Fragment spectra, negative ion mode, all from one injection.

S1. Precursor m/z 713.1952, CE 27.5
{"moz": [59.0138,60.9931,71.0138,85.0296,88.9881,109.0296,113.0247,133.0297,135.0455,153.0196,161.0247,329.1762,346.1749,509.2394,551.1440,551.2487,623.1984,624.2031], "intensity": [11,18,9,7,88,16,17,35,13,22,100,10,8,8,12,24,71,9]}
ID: Ion formula C31H37O19-; adduct and structure open. Confidence 0.90.
Fragment ions: 59.0138 C2H3O2-; 60.9931 CHO3-; 71.0138 C3H3O2-; 85.0296 C4H5O2-; 88.9881 C2HO4-; 109.0296 C6H5O2-; 113.0247 C5H5O3-; 133.0297 C8H5O2-; 135.0455 C8H7O2-; 153.0196 C7H5O4-; 161.0247 C9H5O3-; 329.1762 C20H25O4-; 623.1984 C29H35O15- (loss of C2H2O4)

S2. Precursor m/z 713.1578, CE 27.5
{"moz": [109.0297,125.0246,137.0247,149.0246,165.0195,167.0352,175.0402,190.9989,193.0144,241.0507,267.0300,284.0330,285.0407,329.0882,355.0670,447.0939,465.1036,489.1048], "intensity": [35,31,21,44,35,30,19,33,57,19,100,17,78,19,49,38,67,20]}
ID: Likely formula C30H34O20 ([M-H]-, ion C30H33O20-). Confidence 0.99.
Fragment ions: 109.0297 C6H5O2-; 125.0246 C6H5O3-; 137.0247 C7H5O3-; 149.0246 C8H5O3-; 165.0195 C8H5O4-; 167.0352 C8H7O4-; 175.0402 C10H7O3-; 193.0144 C9H5O5-; 241.0507 C14H9O4-; 284.0330 C15H8O6-•; 285.0407 C15H9O6-; 329.0882 C14H17O9-; 355.0670 C15H15O10-; 447.0939 C21H19O11-; 465.1036 C21H21O12-; 489.1048 C23H21O12-

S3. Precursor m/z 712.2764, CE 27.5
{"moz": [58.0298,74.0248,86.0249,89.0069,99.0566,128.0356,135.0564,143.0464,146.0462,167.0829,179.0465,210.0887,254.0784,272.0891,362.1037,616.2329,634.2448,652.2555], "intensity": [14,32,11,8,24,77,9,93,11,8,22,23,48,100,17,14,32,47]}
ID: Ion formula C32H46N3O13S-; adduct and structure open. Likely class: Carboxylic acids and derivatives. Confidence 0.96.
Fragment ions: 58.0298 C2H4NO-; 74.0248 C2H4NO2-; 86.0249 C3H4NO2-; 89.0069 C3H5OS-; 99.0566 C4H7N2O-; 128.0356 C5H6NO3-; 135.0564 C7H7N2O-; 143.0464 C5H7N2O3-; 146.0462 C5H8NO4-; 167.0829 C8H11N2O2-; 179.0465 C8H7N2O3-; 210.0887 C9H12N3O3-; 254.0784 C10H12N3O5-; 272.0891 C10H14N3O6-; 616.2329 C30H38N3O9S- (loss of C2H8O4); 634.2448 C30H40N3O10S- (loss of C2H6O3); 652.2555 C30H42N3O11S- (loss of C2H4O2)

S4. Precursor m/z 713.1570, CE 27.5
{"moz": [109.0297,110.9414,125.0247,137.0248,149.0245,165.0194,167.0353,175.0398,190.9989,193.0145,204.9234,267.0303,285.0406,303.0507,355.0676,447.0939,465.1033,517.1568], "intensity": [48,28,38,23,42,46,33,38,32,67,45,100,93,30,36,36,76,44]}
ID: Likely formula C30H34O20 ([M-H]-, ion C30H33O20-). Confidence 0.99.
Fragment ions: 109.0297 C6H5O2-; 125.0247 C6H5O3-; 137.0248 C7H5O3-; 149.0245 C8H5O3-; 165.0194 C8H5O4-; 167.0353 C8H7O4-; 175.0398 C10H7O3-; 193.0145 C9H5O5-; 285.0406 C15H9O6-; 303.0507 C15H11O7-; 355.0676 C15H15O10-; 447.0939 C21H19O11-; 465.1033 C21H21O12-; 517.1568 C22H29O14-

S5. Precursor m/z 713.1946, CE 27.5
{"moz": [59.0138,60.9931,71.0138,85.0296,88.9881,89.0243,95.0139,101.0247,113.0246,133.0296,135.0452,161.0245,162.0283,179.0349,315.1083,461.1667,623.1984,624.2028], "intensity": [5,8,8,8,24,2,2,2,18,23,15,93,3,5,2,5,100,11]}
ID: Ion formula C31H37O19-; adduct and structure open. Confidence 0.90.
Fragment ions: 59.0138 C2H3O2-; 60.9931 CHO3-; 71.0138 C3H3O2-; 85.0296 C4H5O2-; 88.9881 C2HO4-; 113.0246 C5H5O3-; 133.0296 C8H5O2-; 135.0452 C8H7O2-; 161.0245 C9H5O3-; 179.0349 C9H7O4-; 461.1667 C20H29O12-; 623.1984 C29H35O15- (loss of C2H2O4)

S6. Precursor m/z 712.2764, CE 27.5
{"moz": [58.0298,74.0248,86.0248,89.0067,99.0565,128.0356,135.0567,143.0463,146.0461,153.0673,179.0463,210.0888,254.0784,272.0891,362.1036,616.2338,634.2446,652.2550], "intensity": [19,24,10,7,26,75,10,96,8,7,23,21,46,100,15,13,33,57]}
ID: Ion formula C32H46N3O13S-; adduct and structure open. Confidence 0.96.
Fragment ions: 58.0298 C2H4NO-; 74.0248 C2H4NO2-; 86.0248 C3H4NO2-; 89.0067 C3H5OS-; 99.0565 C4H7N2O-; 128.0356 C5H6NO3-; 135.0567 C7H7N2O-; 143.0463 C5H7N2O3-; 146.0461 C5H8NO4-; 153.0673 C7H9N2O2-; 179.0463 C8H7N2O3-; 210.0888 C9H12N3O3-; 254.0784 C10H12N3O5-; 272.0891 C10H14N3O6-; 616.2338 C30H38N3O9S- (loss of C2H8O4); 634.2446 C30H40N3O10S- (loss of C2H6O3); 652.2550 C30H42N3O11S- (loss of C2H4O2)

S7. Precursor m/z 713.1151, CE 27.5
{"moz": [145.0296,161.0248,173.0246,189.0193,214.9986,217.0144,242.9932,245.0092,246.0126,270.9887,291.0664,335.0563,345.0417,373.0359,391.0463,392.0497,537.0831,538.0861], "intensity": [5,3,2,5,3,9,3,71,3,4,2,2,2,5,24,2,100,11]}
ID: Likely formula C36H26O16 ([M-H]-, ion C36H25O16-). Confidence 0.98.
Fragment ions: 145.0296 C9H5O2-; 391.0463 C21H11O8-; 537.0831 C30H17O10-

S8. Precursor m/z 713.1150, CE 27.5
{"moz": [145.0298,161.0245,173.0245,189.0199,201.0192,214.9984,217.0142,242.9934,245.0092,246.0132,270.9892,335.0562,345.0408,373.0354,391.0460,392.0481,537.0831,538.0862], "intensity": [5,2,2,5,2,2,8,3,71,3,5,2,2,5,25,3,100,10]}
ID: Likely formula C36H26O16 ([M-H]-, ion C36H25O16-). Confidence 0.98.
Fragment ions: 145.0298 C9H5O2-; 391.0460 C21H11O8-; 537.0831 C30H17O10-

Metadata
Study organism: Scutellaria barbata
MS platform: Q Exactive
Title: Reference metabolome of Scutellaria barbata, several tissues, redundant spectra removed
